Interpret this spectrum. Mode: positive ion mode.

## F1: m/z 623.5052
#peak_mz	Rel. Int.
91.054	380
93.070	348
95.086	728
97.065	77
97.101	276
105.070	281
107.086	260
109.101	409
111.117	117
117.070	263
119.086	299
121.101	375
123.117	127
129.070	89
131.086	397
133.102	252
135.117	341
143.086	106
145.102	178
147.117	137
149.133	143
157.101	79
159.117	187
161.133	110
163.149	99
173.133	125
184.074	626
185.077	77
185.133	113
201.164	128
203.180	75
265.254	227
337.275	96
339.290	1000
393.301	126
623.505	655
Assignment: The ion is best explained as C41H67O4+. Eluted at 14.2 min.
Fragment ions: 623.505 = C41H67O4+ precursor; 393.301 = C24H41O4+; 339.290 = C21H39O3+; 337.275 = C21H37O3+; 203.180 = C15H23+; 201.164 = C15H21+; 185.133 = C14H17+; 184.074 = C9H12O4+•; 173.133 = C13H17+; 163.149 = C12H19+; 161.133 = C12H17+; 159.117 = C12H15+; 157.101 = C12H13+; 149.133 = C11H17+; 147.117 = C11H15+; 145.102 = C11H13+; 143.086 = C11H11+; 135.117 = C10H15+; 133.102 = C10H13+; 131.086 = C10H11+; 129.070 = C10H9+; 123.117 = C9H15+; 121.101 = C9H13+; 119.086 = C9H11+; 117.070 = C9H9+; 111.117 = C8H15+; 109.101 = C8H13+; 107.086 = C8H11+; 105.070 = C8H9+; 97.101 = C7H13+; 97.065 = C6H9O+; 95.086 = C7H11+; 93.070 = C7H9+; 91.054 = C7H7+

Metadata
Species: Homo sapiens
Acquired on: LTQ Orbitrap Velos
Study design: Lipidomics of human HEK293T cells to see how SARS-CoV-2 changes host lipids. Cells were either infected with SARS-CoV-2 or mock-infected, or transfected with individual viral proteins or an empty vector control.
Run details: material: cells; treatment: SARS-CoV-2 infection (USA-WA1/2020); strain: HEK293T-ACE2
Study: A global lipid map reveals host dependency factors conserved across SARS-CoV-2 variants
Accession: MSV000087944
